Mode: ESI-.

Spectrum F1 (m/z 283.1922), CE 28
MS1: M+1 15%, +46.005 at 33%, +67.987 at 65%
283.1917 <999> (C16H27O4- precursor) / 268.0361 <51> / 265.1815 <135> (C16H25O3- (loss of H2O)) / 241.1812 <145> (C14H25O3- (loss of C2H2O)) / 239.2017 <179> (C15H27O2- (loss of CO2)) / 239.1654 <45> (C14H23O3- (loss of C2H4O)) / 224.9018 <20> / 221.1908 <27> (C15H25O- (loss of CH2O3)) / 213.8447 <47> / 211.1704 <27> (C13H23O2- (loss of C3H4O2)) / 211.1351 <24> (C12H19O3- (loss of C4H8O)) / 207.1391 <25> (C13H19O2- (loss of C3H8O2)) / 195.1745 <23> / 167.1445 <45> (C11H19O- (loss of C5H8O3)) / 99.0819 <40> (C6H11O- (loss of C10H16O3)) / 99.0453 <37> (C5H7O2- (loss of C11H20O2)) / 97.0664 <25> (C6H9O- (loss of C10H18O3)) / 87.0088 <22> (C3H3O3- (loss of C13H24O)) / 83.0497 <77> (C5H7O-) / 81.0342 <41> (C5H5O-) / 59.0140 <77> (C2H3O2-) / 57.0349 <92> (C3H5O-)
Identity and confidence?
Ion C16H27O4-, likely [M-H]- of C16H28O4; structure open. (p = 0.84). Eluted at 2.0 min.

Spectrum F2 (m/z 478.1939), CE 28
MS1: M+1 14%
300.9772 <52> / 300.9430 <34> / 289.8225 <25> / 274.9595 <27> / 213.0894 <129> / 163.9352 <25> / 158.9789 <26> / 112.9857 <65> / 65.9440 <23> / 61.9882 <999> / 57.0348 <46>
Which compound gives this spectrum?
Not annotated. Eluted at 2.1 min.

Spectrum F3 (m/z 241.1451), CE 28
241.1460 <686> (C13H21O4- precursor) / 215.8623 <179> / 197.1548 <999> (C12H21O2- (loss of CO2)) / 197.1190 <175> (C11H17O3- (loss of C2H4O)) / 153.0920 <120> (C9H13O2- (loss of C4H8O2)) / 99.0451 <109> (C5H7O2- (loss of C8H14O2)) / 97.0660 <80> (C6H9O- (loss of C7H12O3)) / 87.0089 <371> (C3H3O3- (loss of C10H18O)) / 83.0497 <85> (C5H7O- (loss of C8H14O3)) / 73.0284 <65> / 71.0131 <73> (C3H3O2- (loss of C10H18O2)) / 61.9883 <90> / 59.0141 <192> (C2H3O2- (loss of C11H18O2)) / 57.0349 <173> (C3H5O- (loss of C10H16O3))
Identity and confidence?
The ion is C13H21O4-. (p = 0.94). Eluted at 2.1 min.

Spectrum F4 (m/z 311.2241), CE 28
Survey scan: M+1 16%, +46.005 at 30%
311.2236 <999> (C18H31O4- precursor) / 300.9612 <22> / 293.2133 <135> (C18H29O3- (loss of H2O)) / 267.2324 <17> (C17H31O2- (loss of CO2)) / 267.1971 <22> (C16H27O3- (loss of C2H4O)) / 254.0811 <26> / 223.1714 <40> (C14H23O2- (loss of C4H8O2)) / 171.1031 <36> (C9H15O3- (loss of C9H16O)) / 139.1129 <19> (C9H15O- (loss of C9H16O3)) / 139.0761 <17> (C8H11O2- (loss of C10H20O2)) / 129.0560 <17> (C6H9O3- (loss of C12H22O)) / 101.0608 <23> (C5H9O2-) / 87.0453 <18> (C4H7O2-) / 73.0289 <91> (C3H5O2-) / 59.0140 <39> (C2H3O2-) / 57.0347 <42> (C3H5O-)
Identity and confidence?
Ion formula probably C18H31O4-. (p = 0.80). Eluted at 2.2 min.

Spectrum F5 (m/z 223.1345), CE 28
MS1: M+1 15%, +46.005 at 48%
223.1342 <999> (C13H19O3- precursor) / 195.1395 <92> (C12H19O2- (loss of CO)) / 181.1238 <56> (C11H17O2- (loss of C2H2O)) / 179.1444 <290> (C12H19O- (loss of CO2)) / 179.1078 <61> (C11H15O2- (loss of C2H4O)) / 177.9034 <39> / 176.8373 <87> / 166.0638 <74> (C9H10O3-•) / 164.8365 <20> / 161.0977 <17> (C11H13O- (loss of C2H6O2)) / 83.9439 <16> / 83.0501 <19> (C5H7O- (loss of C8H12O2)) / 69.0337 <13> (C4H5O- (loss of C9H14O2)) / 62.9040 <12>
Annotation?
The ion is C13H19O3-. (p = 1.00). Eluted at 2.2 min.

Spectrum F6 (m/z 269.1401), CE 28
269.1400 <286> (C14H21O5- precursor) / 251.1977 <83> / 251.1642 <140> / 227.1649 <123> / 225.2207 <172> / 225.1865 <179> / 225.1503 <124> (C13H21O3- (loss of CO2)) / 223.8398 <452> / 223.1341 <999> (C13H19O3- (loss of CH2O2)) / 222.8420 <311> / 217.2647 <157> / 217.2424 <98> / 197.1544 <345> (C12H21O2- (loss of C2O3)) / 167.0720 <102> (C9H11O3- (loss of C5H10O2)) / 125.8734 <132> / 111.0461 <96> (C6H7O2- (loss of C8H14O3)) / 69.9308 <96> / 59.0140 <141> (C2H3O2-)
What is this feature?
The ion is C14H21O5-. This ion alone may not settle the call. (p = 0.98). Eluted at 2.2 min.

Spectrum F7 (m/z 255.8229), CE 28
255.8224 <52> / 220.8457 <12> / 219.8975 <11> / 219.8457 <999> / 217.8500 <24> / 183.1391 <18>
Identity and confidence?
No annotation. Eluted at 2.3 min.

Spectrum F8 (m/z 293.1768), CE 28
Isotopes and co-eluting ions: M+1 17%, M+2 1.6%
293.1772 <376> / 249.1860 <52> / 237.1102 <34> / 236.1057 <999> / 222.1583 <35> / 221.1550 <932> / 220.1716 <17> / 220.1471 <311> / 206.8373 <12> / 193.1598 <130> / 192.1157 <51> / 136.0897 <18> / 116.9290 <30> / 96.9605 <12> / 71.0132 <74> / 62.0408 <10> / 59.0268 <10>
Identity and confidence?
No annotation. Eluted at 2.3 min.

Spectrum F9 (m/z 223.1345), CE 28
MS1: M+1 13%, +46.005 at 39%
223.1343 <999> (C13H19O3- precursor) / 205.1232 <60> (C13H17O2- (loss of H2O)) / 195.1395 <105> (C12H19O2- (loss of CO)) / 181.1236 <137> (C11H17O2- (loss of C2H2O)) / 179.1448 <106> (C12H19O- (loss of CO2)) / 179.1088 <126> (C11H15O2- (loss of C2H4O)) / 177.9036 <71> / 176.8373 <67> / 166.0631 <66> (C9H10O3-•) / 153.1285 <33> (C10H17O- (loss of C3H2O2)) / 153.0936 <35> / 129.0196 <46> / 99.9259 <26> / 97.0657 <27> (C6H9O- (loss of C7H10O2)) / 91.0179 <27>
What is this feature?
The ion is C13H19O3-. (p = 1.00). Eluted at 2.3 min.

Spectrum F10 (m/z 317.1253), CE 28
317.1230 <490> (C14H21O8- precursor) / 300.9532 <285> / 271.1202 <999> (C13H19O6- (loss of CH2O2)) / 253.1071 <244> / 221.8421 <872> / 194.9104 <207> / 143.0709 <303> (C7H11O3- (loss of C7H10O5)) / 112.9859 <231> / 99.0451 <438> (C5H7O2-) / 97.0662 <254> (C6H9O-) / 87.0086 <629> (C3H3O3-) / 59.0139 <466> (C2H3O2-) / 57.0347 <462> (C3H5O-)
What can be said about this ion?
The ion is C14H21O8-. (p = 0.94). Eluted at 2.4 min.

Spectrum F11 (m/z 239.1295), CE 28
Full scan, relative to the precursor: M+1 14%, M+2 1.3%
239.1293 <126> (C13H19O4- precursor) / 217.1920 <12> / 196.1432 <40> / 195.1393 <999> (C12H19O2- (loss of CO2)) / 195.1055 <13> / 182.0584 <26> / 179.1078 <22> / 167.1445 <87> (C11H19O- (loss of C2O3)) / 154.0639 <256> (C8H10O3-•) / 151.1131 <18> / 139.0400 <16> / 135.0818 <19> / 112.9860 <86> / 111.0818 <20> / 111.0455 <14> / 109.0661 <20> / 101.0611 <69> (C5H9O2- (loss of C8H10O2)) / 68.9950 <20> / 61.9881 <14> / 59.0141 <17> / 57.0347 <13>
What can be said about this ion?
The ion is C13H19O4-. (p = 0.99). Eluted at 2.5 min.

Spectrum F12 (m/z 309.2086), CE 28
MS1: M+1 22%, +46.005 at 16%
309.2076 <999> (C18H29O4- precursor) / 300.9708 <46> / 292.1977 <54> / 291.1976 <791> (C18H27O3- (loss of H2O)) / 265.2166 <134> (C17H29O2- (loss of CO2)) / 265.1830 <40> / 247.2052 <75> / 241.1254 <40> / 209.1557 <47> (C13H21O2- (loss of C5H8O2)) / 209.1177 <42> (C12H17O3- (loss of C6H12O)) / 208.1103 <93> (C12H16O3-•) / 200.8129 <44> / 193.1235 <51> (C12H17O2- (loss of C6H12O2)) / 171.1031 <108> (C9H15O3- (loss of C9H14O)) / 155.1086 <52> (C9H15O2- (loss of C9H14O2)) / 137.0973 <98> (C9H13O- (loss of C9H16O3)) / 83.0500 <42> (C5H7O-) / 59.0142 <47> (C2H3O2-)
Annotation?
The ion is C18H29O4-. (p = 1.00). Eluted at 2.5 min.

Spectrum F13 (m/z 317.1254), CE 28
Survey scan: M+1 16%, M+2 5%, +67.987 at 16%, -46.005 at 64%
317.1255 <333> (C14H21O8- precursor) / 300.9632 <198> / 271.1187 <999> (C13H19O6- (loss of CH2O2)) / 221.8434 <277> / 217.0740 <338> / 185.9162 <227> / 151.8297 <188> / 112.9862 <455> / 99.0454 <472> (C5H7O2-) / 97.0660 <199> (C6H9O-) / 97.0301 <253> (C5H5O2-) / 87.0090 <571> (C3H3O3-) / 85.0292 <189> (C4H5O2-) / 82.9254 <195> / 59.0141 <392> (C2H3O2-) / 57.0348 <373> (C3H5O-)
Annotation?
The ion is C14H21O8-. (p = 0.94). Eluted at 2.5 min.

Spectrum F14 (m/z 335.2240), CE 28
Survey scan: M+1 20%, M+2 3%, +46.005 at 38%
335.2236 <999> (C20H31O4- precursor) / 317.2114 <123> (C20H29O3- (loss of H2O)) / 300.9632 <80> / 209.1543 <71> (C13H21O2- (loss of C7H10O2)) / 207.1397 <74> (C13H19O2- (loss of C7H12O2)) / 167.1079 <216> (C10H15O2- (loss of C10H16O2)) / 69.8855 <49> / 68.0039 <55> / 65.8919 <51> / 59.0141 <199> (C2H3O2-) / 57.0347 <79> (C3H5O-)
Annotation?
Ion formula probably C20H31O4-. (p = 0.80). Eluted at 2.5 min.

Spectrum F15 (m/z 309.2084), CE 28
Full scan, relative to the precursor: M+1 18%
309.2083 <999> (C18H29O4- precursor) / 292.2002 <46> / 291.2353 <33> / 291.1972 <785> (C18H27O3- (loss of H2O)) / 265.2184 <82> (C17H29O2- (loss of CO2)) / 263.2015 <32> (C17H27O2- (loss of CH2O2)) / 247.2065 <95> (C17H27O- (loss of CH2O3)) / 211.1342 <29> / 209.1185 <82> (C12H17O3- (loss of C6H12O)) / 193.1239 <80> (C12H17O2- (loss of C6H12O2)) / 185.1175 <29> / 171.1031 <186> (C9H15O3- (loss of C9H14O)) / 155.1084 <173> (C9H15O2- (loss of C9H14O2)) / 151.1124 <23> / 139.1136 <33> (C9H15O- (loss of C9H14O3)) / 137.0979 <161> (C9H13O- (loss of C9H16O3)) / 125.0967 <23> / 115.0775 <21> / 109.0660 <29> / 83.9618 <21> / 83.0503 <87> (C5H7O-) / 59.0141 <21>
Annotation?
The ion is C18H29O4-. (p = 1.00). Eluted at 2.6 min.

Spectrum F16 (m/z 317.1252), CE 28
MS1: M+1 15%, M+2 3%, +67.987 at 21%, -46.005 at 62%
317.1248 <504> (C14H21O8- precursor) / 271.1187 <999> (C13H19O6- (loss of CH2O2)) / 215.2696 <431> / 147.9387 <185> / 143.0711 <288> (C7H11O3- (loss of C7H10O5)) / 113.0614 <214> (C6H9O2-) / 112.9856 <494> / 99.0456 <571> (C5H7O2-) / 87.0450 <373> (C4H7O2-) / 87.0088 <717> (C3H3O3-) / 78.0493 <203> / 76.0682 <218> / 59.0139 <564> (C2H3O2-) / 57.0348 <407> (C3H5O-)
What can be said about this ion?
The ion is C14H21O8-. (p = 0.94). Eluted at 2.7 min.

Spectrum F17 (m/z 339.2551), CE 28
339.2545 <999> (C20H35O4- precursor) / 321.2447 <72> (C20H33O3- (loss of H2O)) / 311.1514 <53> / 300.9583 <72> / 295.2646 <66> (C19H35O2- (loss of CO2)) / 295.2293 <80> (C18H31O3- (loss of C2H4O)) / 279.2350 <110> / 251.1653 <66> (C15H23O3- (loss of C5H12O)) / 217.2638 <82> / 197.0826 <150> (C10H13O4- (loss of C10H22)) / 153.0925 <49> (C9H13O2- (loss of C11H22O2)) / 129.0561 <137> (C6H9O3-) / 57.0349 <75> (C3H5O-)
Annotation?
The ion is C20H35O4-. (p = 0.96). Eluted at 2.7 min.

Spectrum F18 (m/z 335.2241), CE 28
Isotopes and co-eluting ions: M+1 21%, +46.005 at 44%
335.2247 <999> (C20H31O4- precursor) / 318.7586 <67> / 317.2123 <292> (C20H29O3- (loss of H2O)) / 300.9510 <86> / 196.0791 <76> / 185.0818 <82> (C9H13O4- (loss of C11H18)) / 167.1079 <95> (C10H15O2- (loss of C10H16O2)) / 127.0771 <149> (C7H11O2-) / 59.0142 <145> (C2H3O2-) / 56.0530 <62>
Annotation?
The ion is C20H31O4-. (p = 0.93). Eluted at 2.7 min.

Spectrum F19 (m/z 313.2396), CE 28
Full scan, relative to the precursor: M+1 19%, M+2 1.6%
313.2393 <999> (C18H33O4- precursor) / 300.9508 <7> / 295.2284 <65> (C18H31O3- (loss of H2O)) / 277.2173 <26> (C18H29O2- (loss of 2 H2O)) / 267.2332 <112> (C17H31O2- (loss of CH2O2)) / 255.1966 <10> (C15H27O3- (loss of C3H6O)) / 251.2012 <7> / 202.1175 <7> / 201.1135 <199> (C10H17O4- (loss of C8H16)) / 199.0983 <10> (C10H15O4- (loss of C8H18)) / 183.1393 <61> (C11H19O2- (loss of C7H14O2)) / 171.1026 <23> (C9H15O3- (loss of C9H18O)) / 165.0926 <12> (C10H13O2- (loss of C8H20O2)) / 129.0924 <30> (C7H13O2- (loss of C11H20O2)) / 127.1127 <8> (C8H15O- (loss of C10H18O3)) / 125.0970 <7> / 99.0816 <8> / 87.0086 <9> (C3H3O3-) / 75.0080 <20> (C2H3O3-) / 73.0288 <15> (C3H5O2-) / 59.0141 <16> (C2H3O2-) / 57.0347 <10> (C3H5O-)
What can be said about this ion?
The ion is C18H33O4-. (p = 1.00). Eluted at 2.7 min.

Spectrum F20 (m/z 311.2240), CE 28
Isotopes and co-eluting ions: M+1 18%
311.2236 <999> (C18H31O4- precursor) / 300.9636 <16> / 293.2126 <190> (C18H29O3- (loss of H2O)) / 275.2026 <15> (C18H27O2- (loss of 2 H2O)) / 269.2126 <32> (C16H29O3- (loss of C2H2O)) / 267.2325 <33> (C17H31O2- (loss of CO2)) / 265.2159 <13> / 249.2226 <22> (C17H29O- (loss of CH2O3)) / 211.1340 <67> (C12H19O3- (loss of C6H12O)) / 201.1135 <18> (C10H17O4- (loss of C8H14)) / 199.1344 <14> (C11H19O3- (loss of C7H12O)) / 197.1192 <36> (C11H17O3- (loss of C7H14O)) / 195.1767 <11> (C13H23O- (loss of C5H8O3)) / 185.1180 <33> (C10H17O3- (loss of C8H14O)) / 183.1389 <13> (C11H19O2- (loss of C7H12O2)) / 171.1030 <128> (C9H15O3- (loss of C9H16O)) / 158.9783 <14> / 139.1133 <32> (C9H15O- (loss of C9H16O3)) / 129.0921 <12> (C7H13O2- (loss of C11H18O2)) / 113.0974 <13> (C7H13O- (loss of C11H18O3)) / 59.0142 <14> (C2H3O2-) / 57.0349 <11> (C3H5O-)
What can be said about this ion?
The ion is C18H31O4-. (p = 1.00). Eluted at 2.7 min.

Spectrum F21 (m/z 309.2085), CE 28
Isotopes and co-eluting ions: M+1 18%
309.2086 <999> (C18H29O4- precursor) / 291.1971 <946> (C18H27O3- (loss of H2O)) / 265.2177 <58> (C17H29O2- (loss of CO2)) / 247.2062 <155> (C17H27O- (loss of CH2O3)) / 209.1190 <274> (C12H17O3- (loss of C6H12O)) / 200.7775 <40> / 185.1176 <50> (C10H17O3- (loss of C8H12O)) / 171.1023 <159> (C9H15O3- (loss of C9H14O)) / 167.1068 <48> / 165.1285 <100> (C11H17O- (loss of C7H12O3)) / 158.9784 <49> / 155.1076 <117> (C9H15O2- (loss of C9H14O2)) / 153.0934 <42> / 139.1135 <52> (C9H15O- (loss of C9H14O3)) / 137.0971 <91> (C9H13O- (loss of C9H16O3)) / 134.0995 <33> / 125.0971 <57> (C8H13O- (loss of C10H16O3)) / 108.0742 <37> / 84.0893 <39> / 83.0499 <53> (C5H7O-) / 59.0139 <48> (C2H3O2-)
Annotation?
The ion is C18H29O4-. Class: Fatty Acyls. (p = 1.00). Eluted at 2.8 min.

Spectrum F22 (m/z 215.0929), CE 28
215.0929 <999> (C10H15O5- precursor) / 197.1189 <178> / 171.1030 <528> (C9H15O3- (loss of CO2)) / 171.0205 <77> / 160.9640 <70> / 157.8632 <66> / 155.0708 <81> (C8H11O3- (loss of C2H4O2)) / 153.1287 <303> / 153.0925 <191> (C9H13O2- (loss of CH2O3)) / 149.8913 <75> / 125.8732 <373> / 125.0972 <179> (C8H13O- (loss of C2H2O4)) / 116.9285 <77> / 113.0613 <78> (C6H9O2- (loss of C4H6O3)) / 111.0455 <79> (C6H7O2- (loss of C4H8O3)) / 106.9813 <89> / 97.0666 <132> (C6H9O- (loss of C4H6O4)) / 87.0087 <104> (C3H3O3- (loss of C7H12O2)) / 73.0289 <211> (C3H5O2- (loss of C7H10O3)) / 71.0129 <175> / 59.0142 <303> (C2H3O2- (loss of C8H12O3)) / 57.0348 <123> (C3H5O- (loss of C7H10O4))
What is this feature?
The ion is C10H15O5-. (p = 1.00). Eluted at 2.8 min.

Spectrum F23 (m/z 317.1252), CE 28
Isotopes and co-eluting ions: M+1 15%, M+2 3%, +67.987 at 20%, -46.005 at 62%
317.1257 <427> (C14H21O8- precursor) / 300.9758 <308> / 271.1185 <999> (C13H19O6- (loss of CH2O2)) / 253.1105 <347> / 214.9290 <631> / 143.0715 <259> (C7H11O3- (loss of C7H10O5)) / 112.9863 <886> / 99.0455 <572> (C5H7O2-) / 97.0660 <228> (C6H9O-) / 87.0091 <724> (C3H3O3-) / 59.0142 <364> (C2H3O2-) / 57.0349 <391> (C3H5O-)
Which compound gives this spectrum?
The ion is C14H21O8-. (p = 0.94). Eluted at 2.8 min.

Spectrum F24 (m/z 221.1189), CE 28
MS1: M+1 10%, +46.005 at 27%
221.1185 <366> (C13H17O3- precursor) / 203.1062 <120> / 177.1281 <130> (C12H17O- (loss of CO2)) / 177.0918 <127> (C11H13O2- (loss of C2H4O)) / 167.0363 <98> / 152.0483 <999> (C8H8O3-•) / 118.9761 <89> / 110.0375 <166> (C6H6O2-•)
What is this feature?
The ion is C13H17O3-. (p = 0.99). Eluted at 2.8 min.

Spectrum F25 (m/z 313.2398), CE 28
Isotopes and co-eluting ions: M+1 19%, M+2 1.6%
313.2392 <999> (C18H33O4- precursor) / 300.9810 <11> / 295.2282 <50> (C18H31O3- (loss of H2O)) / 277.2177 <37> (C18H29O2- (loss of 2 H2O)) / 267.2325 <57> (C17H31O2- (loss of CH2O2)) / 255.1970 <18> (C15H27O3- (loss of C3H6O)) / 227.1646 <12> / 201.1348 <14> / 201.1134 <340> (C10H17O4- (loss of C8H16)) / 199.0981 <11> / 171.1029 <38> (C9H15O3- (loss of C9H18O)) / 165.0924 <14> (C10H13O2- (loss of C8H20O2)) / 155.1081 <12> / 127.1135 <17> (C8H15O- (loss of C10H18O3)) / 125.0973 <11> / 116.9288 <9> / 112.9857 <12> / 87.0089 <8> / 85.0295 <12> / 75.0082 <18> (C2H3O3-) / 59.0141 <22> (C2H3O2-) / 57.0348 <15> (C3H5O-)
What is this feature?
Ion formula probably C18H33O4-. (p = 0.80). Eluted at 2.9 min.

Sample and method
Organism: Mus musculus
Mass spectrometer: Thermo Q Exactive HF hybrid Orbitrap
Preparation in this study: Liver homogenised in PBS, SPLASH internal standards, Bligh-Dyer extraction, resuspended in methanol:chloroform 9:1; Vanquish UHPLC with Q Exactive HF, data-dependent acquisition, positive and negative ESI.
Medium: standard chow diet
Material: liver
Dataset: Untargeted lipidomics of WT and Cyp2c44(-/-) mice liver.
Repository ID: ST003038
